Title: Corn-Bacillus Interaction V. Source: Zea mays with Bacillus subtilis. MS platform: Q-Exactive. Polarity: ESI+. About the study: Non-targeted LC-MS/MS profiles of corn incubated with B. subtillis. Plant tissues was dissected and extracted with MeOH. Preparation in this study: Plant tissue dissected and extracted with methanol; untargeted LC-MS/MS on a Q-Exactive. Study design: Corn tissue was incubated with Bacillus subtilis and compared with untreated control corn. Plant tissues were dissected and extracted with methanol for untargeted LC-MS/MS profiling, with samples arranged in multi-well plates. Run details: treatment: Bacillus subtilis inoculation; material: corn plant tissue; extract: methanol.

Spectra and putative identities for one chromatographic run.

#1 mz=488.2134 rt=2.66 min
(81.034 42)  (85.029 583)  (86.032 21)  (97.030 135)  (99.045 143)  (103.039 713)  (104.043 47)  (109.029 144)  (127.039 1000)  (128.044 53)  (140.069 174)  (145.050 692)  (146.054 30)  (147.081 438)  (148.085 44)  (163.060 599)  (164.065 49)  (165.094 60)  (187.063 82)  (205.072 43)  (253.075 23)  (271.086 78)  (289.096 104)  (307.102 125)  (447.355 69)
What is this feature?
Ion C22H34NO11+, likely [M+NH4]+ of C22H30O11; structure open. Likely class: Saccharolipids. Estimated probability 0.97.
Structure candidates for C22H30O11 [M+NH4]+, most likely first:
C=CCc1ccc(OC2OC(COC(=O)CC(C)(O)CC(=O)O)C(O)C(O)C2O)c(OC)c1 (in silico): 15%
other: 85%

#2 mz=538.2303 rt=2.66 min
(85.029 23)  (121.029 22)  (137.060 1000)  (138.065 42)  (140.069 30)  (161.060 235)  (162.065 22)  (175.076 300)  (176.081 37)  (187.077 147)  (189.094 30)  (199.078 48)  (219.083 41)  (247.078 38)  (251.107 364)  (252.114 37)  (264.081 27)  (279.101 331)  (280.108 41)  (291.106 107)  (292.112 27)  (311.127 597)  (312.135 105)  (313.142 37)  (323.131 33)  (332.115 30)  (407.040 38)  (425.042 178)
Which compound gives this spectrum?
Formula C26H32O11, ion [M+NH4]+. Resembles Dehydrodiconiferyl alcohol 4-O-beta-D-glucopyranoside (COc1cc(C2Oc3c(OC)cc(C=CCO)cc3C2CO)ccc1OC1OC(CO)C(O)C(O)C1O) but not peak for peak; possibly an isomer. (Phenylpropanoids and polyketides > 2-arylbenzofuran flavonoids)

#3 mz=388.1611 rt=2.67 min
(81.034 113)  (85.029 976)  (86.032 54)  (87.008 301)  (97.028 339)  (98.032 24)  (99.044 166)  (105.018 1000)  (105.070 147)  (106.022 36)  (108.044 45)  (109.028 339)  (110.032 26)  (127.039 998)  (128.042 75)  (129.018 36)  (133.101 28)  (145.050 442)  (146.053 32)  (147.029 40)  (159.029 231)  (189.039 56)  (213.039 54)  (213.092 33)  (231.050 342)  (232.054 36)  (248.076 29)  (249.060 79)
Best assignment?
Ion C17H26NO9+, likely [M+NH4]+ of C17H22O9; structure open. Likely class: Organooxygen compounds. Estimated probability 0.99.
Structure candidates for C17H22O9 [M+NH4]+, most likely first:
O=C(O)CC(=O)OCC1OC(OCCc2ccccc2)C(O)C(O)C1O (in silico): 15%
other: 85%

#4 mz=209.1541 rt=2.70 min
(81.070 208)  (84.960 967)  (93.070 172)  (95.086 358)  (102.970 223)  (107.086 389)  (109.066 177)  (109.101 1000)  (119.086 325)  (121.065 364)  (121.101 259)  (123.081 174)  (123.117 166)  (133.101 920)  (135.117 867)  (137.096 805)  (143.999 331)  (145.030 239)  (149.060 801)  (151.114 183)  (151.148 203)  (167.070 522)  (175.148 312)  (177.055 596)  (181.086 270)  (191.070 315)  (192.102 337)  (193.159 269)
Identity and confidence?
Ion formula C13H21O2+; adduct and structure open. Estimated probability 0.99.
Structure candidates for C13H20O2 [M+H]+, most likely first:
CC(=O)C=CC12OC1(C)CCCC2(C)C: 25%
CC1=CC(=O)CC(C)(C)C1C=CC(C)O: 6%
Nectriatone C, CC(=O)C=CC1(C)C(C)CCC(=O)C1C: 4%
Carvyl propionate, C=C(C)C1CC=C(C)C(OC(=O)CC)C1: 3%
other: 62%

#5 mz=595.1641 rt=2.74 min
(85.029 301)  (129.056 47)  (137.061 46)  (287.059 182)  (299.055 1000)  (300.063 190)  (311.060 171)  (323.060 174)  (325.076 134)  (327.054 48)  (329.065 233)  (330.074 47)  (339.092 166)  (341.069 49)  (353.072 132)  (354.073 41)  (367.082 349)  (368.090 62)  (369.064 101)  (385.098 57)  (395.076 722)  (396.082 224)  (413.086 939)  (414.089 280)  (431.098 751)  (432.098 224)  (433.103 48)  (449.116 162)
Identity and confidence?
Ion formula C27H31O15+; adduct and structure open. Estimated probability 1.00.

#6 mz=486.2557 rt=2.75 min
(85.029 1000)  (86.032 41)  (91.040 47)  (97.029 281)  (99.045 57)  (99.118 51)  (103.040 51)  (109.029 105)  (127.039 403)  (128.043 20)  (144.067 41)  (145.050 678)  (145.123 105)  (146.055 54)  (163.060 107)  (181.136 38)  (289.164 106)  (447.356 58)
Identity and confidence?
Ion C20H40NO12+, likely [M+NH4]+ of C20H36O12; structure open. Likely class: Fatty Acyls. Estimated probability 1.00.

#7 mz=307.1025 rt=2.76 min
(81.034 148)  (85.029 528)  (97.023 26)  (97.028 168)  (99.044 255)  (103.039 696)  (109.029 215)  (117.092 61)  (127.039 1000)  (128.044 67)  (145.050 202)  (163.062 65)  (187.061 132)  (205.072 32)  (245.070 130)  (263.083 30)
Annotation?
Ion formula C12H19O9+; adduct and structure open. Estimated probability 1.00.
Structure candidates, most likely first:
CC(O)(CC(=O)O)CC(=O)OCC1OC(O)C(O)C(O)C1O as [M+H-H2O]+: 30%
OCC1=CC(O)C(O)C(OC2C(CO)OC(O)C(O)C2O)O1 as [M+H-H2O]+: 4%
CC(=O)OCC1OC(OC2COC(=O)C2)C(O)C(O)C1O as [M+H]+ (in silico): 4%
other: 62%

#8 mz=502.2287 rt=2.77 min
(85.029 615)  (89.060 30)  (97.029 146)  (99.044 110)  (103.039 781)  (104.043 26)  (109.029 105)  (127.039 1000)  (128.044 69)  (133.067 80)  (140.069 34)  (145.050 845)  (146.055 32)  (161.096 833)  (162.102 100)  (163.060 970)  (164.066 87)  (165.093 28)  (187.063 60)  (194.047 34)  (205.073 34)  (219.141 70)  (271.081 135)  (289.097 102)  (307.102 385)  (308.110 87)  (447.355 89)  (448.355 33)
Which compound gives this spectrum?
Ion C23H36NO11+, likely [M+NH4]+ of C23H32O11; structure open. Estimated probability 0.96.

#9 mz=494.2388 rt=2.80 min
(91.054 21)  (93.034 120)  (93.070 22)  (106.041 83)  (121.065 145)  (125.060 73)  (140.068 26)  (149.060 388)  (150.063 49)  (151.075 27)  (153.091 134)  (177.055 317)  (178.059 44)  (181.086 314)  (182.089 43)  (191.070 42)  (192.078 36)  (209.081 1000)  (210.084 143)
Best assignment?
Ion C25H36NO9+, likely [M+NH4]+ of C25H32O9; structure open. Estimated probability 0.99.
Structure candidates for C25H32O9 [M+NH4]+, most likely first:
COc1cc(C(OC(C)=O)C(C)Oc2c(OC)cc(C=CCO)cc2OC)cc(OC)c1OC: 12%
other: 88%

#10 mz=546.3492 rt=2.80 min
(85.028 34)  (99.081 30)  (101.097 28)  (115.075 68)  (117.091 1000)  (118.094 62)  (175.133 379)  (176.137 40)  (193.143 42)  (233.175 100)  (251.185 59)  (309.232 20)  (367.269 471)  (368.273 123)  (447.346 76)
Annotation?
Ion C24H52NO12+, likely [M+NH4]+ of C24H48O12; structure open. Estimated probability 0.96.
Structure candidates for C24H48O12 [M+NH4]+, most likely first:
CC(CO)OCC(C)OCC(C)OCC(C)OCC(C)OCC(C)OC1OC(CO)C(O)C(O)C1O (in silico): 8%
CC(O)COC(C)COC(C)COC(C)COC(C)COC(C)COC1OC(CO)C(O)C(O)C1O (in silico): 8%
other: 84%

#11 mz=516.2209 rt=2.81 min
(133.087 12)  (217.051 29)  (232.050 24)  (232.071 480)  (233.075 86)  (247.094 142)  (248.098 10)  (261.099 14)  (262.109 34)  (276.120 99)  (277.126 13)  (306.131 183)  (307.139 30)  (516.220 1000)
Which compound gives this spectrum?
Ion C25H35NNaO9+, likely [M+Na]+ of C25H35NO9; structure open. Likely class: Benzene and substituted derivatives. Estimated probability 0.92.
Structure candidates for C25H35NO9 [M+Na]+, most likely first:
COc1cc(C(NCCO)C(CO)Oc2c(OC)cc(C=CCO)cc2OC)cc(OC)c1OC: 44%
COc1cc(C(C(CO)Oc2c(OC)cc(C=CCO)cc2OC)N(C)CCO)cc(OC)c1O (in silico): 4%
other: 52%

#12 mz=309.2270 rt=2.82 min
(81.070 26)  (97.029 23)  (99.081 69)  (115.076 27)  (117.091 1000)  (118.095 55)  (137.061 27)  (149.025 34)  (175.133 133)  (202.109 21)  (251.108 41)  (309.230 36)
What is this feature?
Ion C15H33O6+, likely [M+H]+ of C15H32O6; structure open. Likely class: Organooxygen compounds. Estimated probability 0.97.
Structure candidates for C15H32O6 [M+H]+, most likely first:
PPG (5), CC(O)COC(C)COC(C)COC(C)COC(C)CO: 20%
OCCCOCCCOCCCOCCCOCCCO: 10%
CC(O)COCC(C)OC(C)COCC(C)OC(C)CO: 8%
CC(O)COC(C)COCC(C)OCC(C)OCC(C)O: 5%
CC(O)COCC(C)OCC(C)OCC(C)OCC(C)O (in silico): 3%
other: 54%
